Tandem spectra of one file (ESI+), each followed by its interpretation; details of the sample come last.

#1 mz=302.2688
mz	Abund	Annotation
302.269	10000	precursor
284.258	371	C17H34NO2+ (loss of H2O)
241.217	783	C15H29O2+ (loss of C2H7NO)
123.117	928	C9H15+
116.071	5620	C5H10NO2+
106.086	1041	C4H12NO2+
102.055	1522	C4H8NO2+
88.076	1639	C4H10NO+
84.045	185
83.049	331	C5H7O+
Assignment: Ion C17H36NO3+, likely [M+H]+ of C17H35NO3; structure open. (p = 0.86). Retention 293 s.
Ranked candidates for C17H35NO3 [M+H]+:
- CCCCCCCCCCCCCNC(C(=O)O)C(C)O: 0.16
- N,N-bis(2-hydroxyethyl)tridecanamide, CCCCCCCCCCCCC(=O)N(CCO)CCO: 0.06
- other: 0.78

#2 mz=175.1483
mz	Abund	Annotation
175.148	10000	precursor
147.117	2468	C11H15+ (loss of C2H4)
133.101	3066	C10H13+ (loss of C3H6)
130.032	2942
119.085	3301	C9H11+ (loss of C4H8)
105.070	1520	C8H9+ (loss of C5H10)
93.070	1246	C7H9+ (loss of C6H10)
91.055	1732	C7H7+ (loss of C6H12)
88.022	2299
81.070	1451	C6H9+ (loss of C7H10)
Assignment: The ion is C13H19+. (p = 1.00). Retention 245 s.
Ranked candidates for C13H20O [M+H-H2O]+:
- 2,5,5-trimethyl-1,3,6,7-tetrahydronaphthalen-2-ol, CC1(O)CC=C2C(=CCCC2(C)C)C1: 0.12
- CC1=CC2=CC(O)CC(C)(C)C2CC1 (in silico): 0.03
- other: 0.85

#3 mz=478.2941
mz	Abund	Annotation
437.194	1492
337.273	10000	C21H37O3+
335.257	5020	C21H35O3+
179.220	608
113.060	1009	C6H9O2+
107.086	798	C8H11+
95.086	1210	C7H11+
93.070	739	C7H9+
81.070	3396	C6H9+
79.054	691	C6H7+
Assignment: Fragments are those of a lysophosphatidylethanolamine. Mass fits LPE 18:2, C23H44NO7P, as [M+H]+. Retention 299 s.

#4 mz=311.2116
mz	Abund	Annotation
311.211	10000	precursor
226.159	165	C16H20N+ (loss of C4H7NO)
219.149	55
199.148	190	C15H19+
188.107	126	C12H14NO+
117.070	1014	C9H9+
95.086	122	C7H11+
91.054	426	C7H7+
86.060	1675	C4H8NO+
Assignment: The ion is C20H27N2O+. Class: Benzene and substituted derivatives. (p = 0.99). Retention 278 s.

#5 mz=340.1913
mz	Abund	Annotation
340.192	7920	precursor
322.180	1804	C21H24NO2+ (loss of H2O)
294.184	4976	C20H24NO+ (loss of CH2O2)
266.153	592	C18H20NO+ (loss of C3H6O2)
249.137	463
231.127	426
203.130	464
190.086	10000	C11H12NO2+
164.107	1630	C10H14NO+
133.065	480	C9H9O+
Assignment: The ion is C21H26NO3+. (p = 0.99). Retention 295 s.

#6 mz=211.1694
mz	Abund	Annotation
193.158	3550	C13H21O+ (loss of H2O)
175.148	7271	C13H19+ (loss of 2 H2O)
133.101	2959	C10H13+ (loss of C3H10O2)
119.086	3372
109.101	5195	C8H13+
97.101	2793	C7H13+
95.086	10000	C7H11+
93.070	2549	C7H9+
83.086	2720	C6H11+
81.070	4377	C6H9+
Assignment: Level 3: related to the [M+H-H2O]+ ion of 3-hydroxylauric acid, CCCCCCCCCC(O)CC(=O)O, with +C (+12.0000 Da). 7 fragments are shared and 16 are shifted. That gives C13H23O2+. The scaffold is a hypothesis. Retention 246 s.

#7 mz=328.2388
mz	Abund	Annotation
328.238	10000	precursor
220.157	91
219.149	3838	C13H19N2O+
192.138	2798	C12H18NO+
134.096	92
98.060	322	C5H8NO+
86.060	233	C4H8NO+
Assignment: Level 4: C20H29N3O | [M+H]+. Retention 273 s.

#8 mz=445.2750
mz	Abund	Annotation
445.274	10000	precursor
427.262	1948	C30H35O2+ (loss of H2O)
403.265	619	C28H35O2+ (loss of C2H2O)
399.267	651	C29H35O+ (loss of CH2O2)
211.149	735	C16H19+
159.117	655	C12H15+
149.096	671	C10H13O+
133.101	648	C10H13+
95.049	1920	C6H7O+
91.910	675
Assignment: Tentative composition C30H37O3+. (p = 0.79). Retention 266 s.

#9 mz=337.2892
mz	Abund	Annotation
337.289	10000	precursor
201.164	892	C15H21+
189.164	2615	C14H21+
187.148	768	C14H19+
185.133	981	C14H17+
147.117	2563	C11H15+
119.086	804	C9H11+
109.101	2158	C8H13+
107.086	1039	C8H11+
95.086	3127	C7H11+
Assignment: Tentative composition C25H37+. (p = 0.80). Retention 249 s.

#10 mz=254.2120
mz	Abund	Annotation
254.212	10000	precursor
208.206	3462	C14H26N+ (loss of CH2O2)
191.180	1338	C14H23+ (loss of CH5NO2)
138.128	738	C9H16N+
135.117	1560	C10H15+
121.101	1373	C9H13+
109.101	1818	C8H13+
95.085	2747	C7H11+
83.086	737	C6H11+
81.070	698	C6H9+
Assignment: The ion is C15H28NO2+. (p = 0.99). Retention 261 s.

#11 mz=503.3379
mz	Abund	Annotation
485.328	3550	C30H45O5+ (loss of H2O)
467.316	5439	C30H43O4+ (loss of 2 H2O)
439.322	6323	C29H43O3+ (loss of CH2O2 + H2O)
277.180	10000	C17H25O3+
259.170	5161	C17H23O2+
241.160	3096	C17H21O+
175.150	593
139.075	890	C8H11O2+
121.065	3931	C8H9O+
95.086	2300	C7H11+
Assignment: The ion is C30H47O6+. (p = 0.97). Retention 258 s.

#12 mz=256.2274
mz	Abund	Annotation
221.191	3877	C15H25O+ (loss of H2O + NH3)
203.180	6421	C15H23+ (loss of 2 H2O + NH3)
121.101	3892	C9H13+
111.117	2908	C8H15+
109.101	4302	C8H13+
97.101	5703	C7H13+
95.086	10000	C7H11+
88.076	3945	C4H10NO+
83.086	5801	C6H11+
81.070	6694	C6H9+
Assignment: The ion is C15H30NO2+. (p = 0.99). Retention 287 s.

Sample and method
Species: Cucumis melo
Mass spectrometer: Q Exactive
Material: root, middle section
Time: 5 days
Study: bacterized roots
MassIVE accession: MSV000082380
